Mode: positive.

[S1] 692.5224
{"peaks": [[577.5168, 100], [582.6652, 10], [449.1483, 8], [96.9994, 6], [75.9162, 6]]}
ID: Ion formula C37H75NO8P+; adduct and structure open. Likely class: Glycerophospholipids.

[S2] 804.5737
{"peaks": [[619.5648, 100, "C40H75O4+"], [184.0727, 27], [211.0486, 7], [109.9799, 7], [241.9019, 6], [232.2189, 6], [72.0962, 6], [59.8920, 5]]}
ID: Lipid: PS 37:1 (C43H82NO10P, [M+H]+).

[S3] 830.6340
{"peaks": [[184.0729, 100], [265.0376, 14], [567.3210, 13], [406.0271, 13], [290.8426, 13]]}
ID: No confident match or formula.

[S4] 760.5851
{"peaks": [[184.0728, 100, "C5H15NO4P+"], [760.5820, 6, "C42H83NO8P+ precursor"]]}
ID: Ion C42H83NO8P+, likely [M+H]+ of C42H82NO8P; structure open. Likely class: Glycerophospholipids.

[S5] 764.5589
{"peaks": [[387.2878, 100, "C25H39O3+"], [184.0727, 66, "C5H15NO4P+"], [378.2758, 25, "C19H41NO4P+"], [185.0764, 7], [342.8322, 6], [107.0850, 6, "C8H11+"], [142.9062, 6], [249.8255, 6], [81.9499, 6], [54.9533, 6], [155.1216, 5]]}
ID: Level 3: PC O-36:6 | C44H78NO7P | [M+H]+.

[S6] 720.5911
{"peaks": [[184.0729, 100, "C5H15NO4P+"], [579.5242, 18], [185.0764, 10], [720.5836, 8, "C40H83NO7P+ precursor"], [186.0775, 4]]}
ID: Level 3: PC O-32:0 | C40H82NO7P | [M+H]+.

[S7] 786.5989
{"peaks": [[184.0728, 100, "C5H15NO4P+"], [786.5978, 6, "C44H85NO8P+ precursor"]]}
ID: Ion formula C44H85NO8P+; adduct and structure open.

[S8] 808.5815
{"peaks": [[184.0733, 100], [625.5125, 67], [749.4965, 27], [808.5733, 25, "C44H84NNaO8P+ precursor"], [146.9821, 24, "C2H5NaO4P+"], [538.2200, 23], [674.5787, 20], [86.0965, 15, "C5H12N+"]]}
ID: Ion formula C44H84NNaO8P+; adduct and structure open. Another ion of the same compound would help confirm this.

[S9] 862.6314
{"peaks": [[184.0730, 100, "C5H15NO4P+"], [742.5426, 8], [319.0090, 7], [588.1804, 7], [713.9650, 7], [141.9762, 6, "C4NO5+"], [168.1536, 6], [105.1368, 6]]}
ID: PC 42:6, C50H88NO8P, [M+H]+; phosphatidylcholine by its class-specific fragments.

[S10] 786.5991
{"peaks": [[184.0728, 100, "C5H15NO4P+"], [786.5975, 6, "C44H85NO8P+ precursor"]]}
ID: Ion formula C44H85NO8P+; adduct and structure open. Likely class: Glycerophospholipids.

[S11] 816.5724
{"peaks": [[631.5668, 100, "C41H75O4+"], [765.3353, 28], [175.9192, 17], [102.9669, 15], [79.0805, 14], [61.0664, 13]]}
ID: Lipid: PS 38:2 (C44H82NO10P, [M+H]+).

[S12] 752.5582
{"peaks": [[363.2893, 100, "C23H39O3+"], [611.5372, 13, "C41H71O3+"], [390.2749, 12, "C20H41NO4P+"], [516.7064, 9], [262.9060, 8], [109.8423, 7]]}
ID: Ion C43H79NO7P+, likely [M+H]+ of C43H78NO7P; structure open.

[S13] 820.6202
{"peaks": [[184.0729, 100, "C5H15NO4P+"]]}
ID: Lipid: PC O-40:6 (C48H86NO7P, [M+H]+). Only the total of carbons and double bonds is known.

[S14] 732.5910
{"peaks": [[184.0729, 100, "C5H15NO4P+"], [591.5330, 50, "C38H71O4+"], [732.5891, 7, "C41H83NO7P+ precursor"]]}
ID: Level 3: PC O-33:1 | C41H82NO7P | [M+H]+. Only the total of carbons and double bonds is known.

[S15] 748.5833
{"peaks": [[184.0728, 100, "C5H15NO4P+"], [748.5856, 7, "C41H83NO8P+ precursor"], [185.0764, 4], [186.0774, 3]]}
ID: Ion C41H83NO8P+, likely [M+H]+ of C41H82NO8P; structure open. Likely class: Glycerophospholipids.

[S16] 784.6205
{"peaks": [[184.0729, 100, "C5H15NO4P+"], [784.6196, 10, "C45H87NO7P+ precursor"]]}
ID: Ion formula C45H87NO7P+; adduct and structure open.

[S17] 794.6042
{"peaks": [[184.0729, 100, "C5H15NO4P+"], [794.6024, 6, "C46H85NO7P+ precursor"]]}
ID: Ion C46H85NO7P+, likely [M+H]+ of C46H84NO7P; structure open.

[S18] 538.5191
{"peaks": [[264.2675, 100, "C18H34N+"], [520.5060, 19, "C34H66NO2+ (loss of H2O)"], [282.2781, 16, "C18H36NO+"], [252.2678, 11, "C17H34N+"], [434.7832, 7], [95.9924, 6], [55.8988, 5], [93.0801, 5], [58.0565, 4], [54.9884, 4]]}
ID: Head-group and chain ions give ceramide: Cer 18:1;O2/16:0, C34H67NO3, [M+H]+. Double-bond positions are not determined.

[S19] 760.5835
{"peaks": [[184.0728, 100, "C5H15NO4P+"], [760.5808, 6, "C42H83NO8P+ precursor"]]}
ID: Ion C42H83NO8P+, likely [M+H]+ of C42H82NO8P; structure open.

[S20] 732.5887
{"peaks": [[184.0728, 100, "C5H15NO4P+"], [535.5030, 4], [732.5782, 3]]}
ID: ether phosphatidylcholine; PC O-33:1; C41H82NO7P; [M+H]+.

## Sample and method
Species: Homo sapiens
Acquired on: Thermo Q Exactive Orbitrap
Sample metadata: extract: butanol-methanol 1:1; strain: CWR22res; material: prostate cancer cells; genotype: THEM6 overexpression; chromatography: Reversed phase; Acquity CSH C18 (100 x 2.1mm, 1.7um); condition: CWR22res_T6_OE
Study: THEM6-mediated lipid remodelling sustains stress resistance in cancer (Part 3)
